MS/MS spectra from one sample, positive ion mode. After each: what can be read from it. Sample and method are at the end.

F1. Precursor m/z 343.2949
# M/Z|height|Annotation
95.083|6|
105.037|5|
109.102|12|C8H13+
111.066|5|
183.173|16|C12H23O+
198.949|5|
240.231|100|C15H30NO+
241.235|19|
251.043|5|
283.115|12|
What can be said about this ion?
Ion formula C19H39N2O3+; adduct and structure open. Likely class: Carboxylic acids and derivatives. Eluted at 5.5 min.

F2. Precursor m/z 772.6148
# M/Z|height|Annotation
125.007|12|
126.076|10|
184.072|100|
209.079|10|C11H13O4+
305.202|10|
493.112|11|
512.021|10|
583.333|9|
641.500|10|C41H70O3P+
698.415|12|
Annotation?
Lipid: PC O-36:2 (C44H86NO7P, [M+H]+). Eluted at 6.8 min.

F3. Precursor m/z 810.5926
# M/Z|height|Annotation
126.054|8|C6H8NO2+
184.073|100|
185.078|8|
207.997|12|
307.101|10|
315.184|8|
417.082|9|
465.106|8|
506.351|9|
552.523|10|
What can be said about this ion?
Fragments are those of a phosphatidylcholine. Mass fits PC 38:4, C46H84NO8P, as [M+H]+. Sum composition; the individual chains are not resolved. Eluted at 6.9 min.

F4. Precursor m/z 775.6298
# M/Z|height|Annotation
97.072|7|
125.098|5|
162.955|6|
184.072|100|
185.077|23|
283.170|6|C19H23O2+
593.582|6|C39H77O3+
772.517|6|
772.562|5|
773.598|10|
Identity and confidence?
Ion formula C43H88N2O7P+; adduct and structure open. Likely class: Glycerophospholipids. Eluted at 7.2 min.

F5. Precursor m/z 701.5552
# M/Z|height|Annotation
144.068|10|
184.072|100|
299.303|10|C18H39N2O+
335.228|10|
339.285|19|
363.245|11|
429.820|9|
446.821|10|
546.322|10|
564.540|11|
Annotation?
[M+H]+ of SM 34:2;O2, C39H77N2O6P (rule-based lipid annotation). Sum composition; the individual chains are not resolved. Eluted at 7.2 min.

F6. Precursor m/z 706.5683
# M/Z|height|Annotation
97.105|15|
111.120|13|
127.148|11|C9H19+
177.084|11|
184.073|100|
207.209|11|C15H27+
535.338|12|
563.541|17|C37H71O3+
564.538|31|
644.529|11|
What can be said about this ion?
Lipid: PC O-31:0 (C39H80NO7P, [M+H]+). Sum composition; the individual chains are not resolved. Eluted at 7.5 min.

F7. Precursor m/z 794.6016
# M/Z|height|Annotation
116.071|16|
184.072|100|
185.075|21|
186.077|19|
439.185|12|
444.986|12|
445.158|12|
605.548|14|C39H73O4+
607.670|14|
653.550|23|
Annotation?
ether phosphatidylcholine; PC O-38:5; C46H84NO7P; [M+H]+. Sum composition; the individual chains are not resolved. Eluted at 7.5 min.

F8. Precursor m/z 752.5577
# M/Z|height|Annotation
138.054|20|C7H8NO2+
145.108|25|
184.071|72|
328.190|17|C20H26NO3+
361.272|100|C23H37O3+
362.275|29|
363.288|24|C23H39O3+
392.290|25|C20H43NO4P+
613.545|21|
697.486|17|
Annotation?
Tentative composition C43H79NO7P+. Likely class: Glycerophospholipids. Eluted at 7.9 min.

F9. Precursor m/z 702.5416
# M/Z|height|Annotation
109.101|14|C8H13+
135.118|17|
177.168|9|
184.074|36|
279.266|17|C19H35O+
339.288|100|C21H39O3+
340.294|32|
364.263|13|C25H34NO+
561.512|8|
700.460|11|
What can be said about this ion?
Ion formula C39H77NO7P+; adduct and structure open. Likely class: Glycerophospholipids. Eluted at 9.2 min.

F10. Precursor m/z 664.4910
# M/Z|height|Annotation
95.103|11|
125.076|12|
255.252|11|
268.896|11|
523.470|100|C33H63O4+
524.477|37|
524.629|10|
661.465|11|
661.613|20|
662.431|12|
Best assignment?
PE 30:0, C35H70NO8P, [M+H]+; phosphatidylethanolamine by its class-specific fragments. Sum composition; the individual chains are not resolved. Eluted at 9.2 min.

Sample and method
Organism: Homo sapiens
Mass spectrometer: maXis
Clinical group: cystic fibrosis
Material: cystic fibrosis sputum
Treatment: culture in medium at set pH
Dose: pH 5.5
Dataset: WinCF pH Experiment Dec 2015
Accession: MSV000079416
